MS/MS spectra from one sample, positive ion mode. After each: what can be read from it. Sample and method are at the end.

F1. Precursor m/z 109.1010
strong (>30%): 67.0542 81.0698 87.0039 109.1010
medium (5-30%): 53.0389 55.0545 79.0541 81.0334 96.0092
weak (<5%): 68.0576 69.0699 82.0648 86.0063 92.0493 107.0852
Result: The ion is C8H13+. Observed at 2.8 min.
Fragment ions: 53.0389: C4H5+; 55.0545: C4H7+; 67.0542: C5H7+; 79.0541: C6H7+; 81.0698: C6H9+; 109.1010: precursor

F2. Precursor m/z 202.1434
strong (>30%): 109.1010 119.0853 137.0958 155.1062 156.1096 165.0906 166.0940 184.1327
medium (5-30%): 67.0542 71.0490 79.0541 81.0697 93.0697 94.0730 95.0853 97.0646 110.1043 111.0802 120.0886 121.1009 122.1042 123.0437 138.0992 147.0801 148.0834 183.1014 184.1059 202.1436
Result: The ion is C10H20NO3+. Observed at 2.8 min.
Fragment ions: 67.0542: C5H7+; 71.0490: C4H7O+; 79.0541: C6H7+; 81.0697: C6H9+; 93.0697: C7H9+; 95.0853: C7H11+; 97.0646: C6H9O+; 109.1010: C8H13+; 111.0802: C7H11O+; 119.0853: C9H11+; 137.0958: C9H13O+; 155.1062: C9H15O2+; 184.1327: C10H18NO2+; 202.1436: precursor

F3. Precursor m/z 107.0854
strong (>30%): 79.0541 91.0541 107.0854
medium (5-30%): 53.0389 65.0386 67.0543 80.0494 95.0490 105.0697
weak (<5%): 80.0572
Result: The ion is C8H11+. Observed at 2.9 min.
Fragment ions: 53.0389: C4H5+; 65.0386: C5H5+; 67.0543: C5H7+; 79.0541: C6H7+; 91.0541: C7H7+; 107.0854: precursor

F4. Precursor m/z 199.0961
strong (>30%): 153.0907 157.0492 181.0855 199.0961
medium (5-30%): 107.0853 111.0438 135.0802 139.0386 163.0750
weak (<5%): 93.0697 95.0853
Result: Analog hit: Frequentin | CCCC=CC=CC1CC(O)C(O)C(=O)C1C=O | [M+H]+ | delta -54.0470 | -C4H6. Formula C10H14O4, [M+H]+. The link is tentative. Observed at 2.9 min.
Fragment ions: 93.0697: C7H9+; 107.0853: C8H11+; 111.0438: C6H7O2+; 135.0802: C9H11O+; 139.0386: C7H7O3+; 153.0907: C9H13O2+; 157.0492: C7H9O4+; 163.0750: C10H11O2+; 181.0855: C10H13O3+; 199.0961: precursor

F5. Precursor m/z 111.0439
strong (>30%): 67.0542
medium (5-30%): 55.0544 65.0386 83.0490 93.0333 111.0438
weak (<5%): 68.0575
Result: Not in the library, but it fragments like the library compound (Cc1cc(O)c(C)o1) offset by -2.0157 = -H2. So [M+H]+ of C6H6O2. Suggests two fewer hydrogens (one more ring or double bond). The formula is firmer than the structure. Observed at 2.9 min.
Fragment ions: 55.0544: C4H7+; 65.0386: C5H5+; 67.0542: C5H7+; 83.0490: C5H7O+; 93.0333: C6H5O+; 111.0438: precursor

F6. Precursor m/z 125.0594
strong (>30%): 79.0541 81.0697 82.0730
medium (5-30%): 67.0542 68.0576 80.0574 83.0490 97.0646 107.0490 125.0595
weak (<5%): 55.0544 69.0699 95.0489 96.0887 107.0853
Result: The ion is C7H9O2+. Observed at 2.9 min.
Fragment ions: 67.0542: C5H7+; 69.0699: C5H9+; 79.0541: C6H7+; 81.0697: C6H9+; 83.0490: C5H7O+; 97.0646: C6H9O+; 107.0490: C7H7O+; 125.0595: precursor

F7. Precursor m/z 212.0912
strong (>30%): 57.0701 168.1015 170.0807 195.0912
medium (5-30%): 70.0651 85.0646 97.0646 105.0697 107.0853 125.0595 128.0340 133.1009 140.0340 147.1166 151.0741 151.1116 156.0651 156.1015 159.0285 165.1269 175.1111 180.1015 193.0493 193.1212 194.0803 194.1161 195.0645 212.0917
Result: The ion is C10H14NO4+. Observed at 3.0 min.
Fragment ions: 57.0701: C4H9+; 70.0651: C4H8N+; 85.0646: C5H9O+; 97.0646: C6H9O+; 105.0697: C8H9+; 107.0853: C8H11+; 125.0595: C7H9O2+; 128.0340: C5H6NO3+; 140.0340: C6H6NO3+; 151.0741: C9H11O2+; 156.0651: C7H10NO3+; 156.1015: C8H14NO2+; 168.1015: C9H14NO2+; 170.0807: C8H12NO3+; 194.0803: C10H12NO3+; 195.0645: C10H11O4+; 212.0917: precursor

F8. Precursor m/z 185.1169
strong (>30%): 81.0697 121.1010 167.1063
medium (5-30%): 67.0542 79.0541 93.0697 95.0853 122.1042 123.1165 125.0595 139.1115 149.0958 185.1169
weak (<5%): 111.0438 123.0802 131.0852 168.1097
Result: C10H17O3+; most likely C10H16O3 as [M+H]+. No structure assigned. Observed at 3.0 min.
Fragment ions: 67.0542: C5H7+; 79.0541: C6H7+; 81.0697: C6H9+; 93.0697: C7H9+; 95.0853: C7H11+; 111.0438: C6H7O2+; 123.0802: C8H11O+; 123.1165: C9H15+; 125.0595: C7H9O2+; 139.1115: C9H15O+; 149.0958: C10H13O+; 167.1063: C10H15O2+; 185.1169: precursor

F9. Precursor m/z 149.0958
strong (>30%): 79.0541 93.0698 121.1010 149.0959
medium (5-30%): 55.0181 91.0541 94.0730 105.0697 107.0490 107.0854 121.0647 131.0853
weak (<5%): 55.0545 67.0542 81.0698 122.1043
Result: The ion is C10H13O+. Observed at 3.0 min.
Fragment ions: 55.0181: C3H3O+; 79.0541: C6H7+; 91.0541: C7H7+; 93.0698: C7H9+; 105.0697: C8H9+; 107.0490: C7H7O+; 107.0854: C8H11+; 121.0647: C8H9O+; 131.0853: C10H11+; 149.0959: precursor

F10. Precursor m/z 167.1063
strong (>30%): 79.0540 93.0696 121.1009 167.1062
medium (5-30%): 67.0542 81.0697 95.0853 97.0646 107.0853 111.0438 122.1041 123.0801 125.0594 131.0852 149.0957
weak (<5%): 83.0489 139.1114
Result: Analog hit: FA 9:2 | [M+H]+ | delta +12.0000 | +C. Likely C10H14O2, observed as [M+H]+. The link is tentative. Possibly an in-source product of F8. Observed at 3.0 min.
Fragment ions: 67.0542: C5H7+; 79.0540: C6H7+; 81.0697: C6H9+; 83.0489: C5H7O+; 93.0696: C7H9+; 95.0853: C7H11+; 97.0646: C6H9O+; 107.0853: C8H11+; 111.0438: C6H7O2+; 123.0801: C8H11O+; 125.0594: C7H9O2+; 131.0852: C10H11+; 149.0957: C10H13O+; 167.1062: precursor

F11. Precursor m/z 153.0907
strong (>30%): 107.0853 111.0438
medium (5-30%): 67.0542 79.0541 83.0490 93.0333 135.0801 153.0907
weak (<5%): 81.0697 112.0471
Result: The ion is C9H13O2+. Observed at 3.0 min.
Fragment ions: 67.0542: C5H7+; 79.0541: C6H7+; 83.0490: C5H7O+; 93.0333: C6H5O+; 107.0853: C8H11+; 111.0438: C6H7O2+; 135.0801: C9H11O+; 153.0907: precursor

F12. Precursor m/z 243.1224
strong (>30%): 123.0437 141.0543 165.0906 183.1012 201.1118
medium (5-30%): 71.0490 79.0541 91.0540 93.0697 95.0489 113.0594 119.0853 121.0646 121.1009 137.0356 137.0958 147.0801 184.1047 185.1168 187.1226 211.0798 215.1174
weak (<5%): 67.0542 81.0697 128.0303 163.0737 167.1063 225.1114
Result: The ion is C12H19O5+. Observed at 3.0 min.
Fragment ions: 71.0490: C4H7O+; 79.0541: C6H7+; 91.0540: C7H7+; 93.0697: C7H9+; 95.0489: C6H7O+; 113.0594: C6H9O2+; 119.0853: C9H11+; 121.0646: C8H9O+; 123.0437: C7H7O2+; 137.0958: C9H13O+; 141.0543: C7H9O3+; 147.0801: C10H11O+; 165.0906: C10H13O2+; 183.1012: C10H15O3+; 185.1168: C10H17O3+; 201.1118: C10H17O4+

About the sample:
Organism: Alternaria
Acquired on: Q Exactive
Study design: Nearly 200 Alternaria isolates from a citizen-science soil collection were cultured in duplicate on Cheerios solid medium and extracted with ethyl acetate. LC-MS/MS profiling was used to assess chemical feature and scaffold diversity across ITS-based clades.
Material: fungal culture extract
Method: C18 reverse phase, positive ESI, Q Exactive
Time: 3 weeks
Extract: ethyl acetate
Study: Chemical and Genetic Fungal Diversity
Tags: LCMS, ALTERNARIA
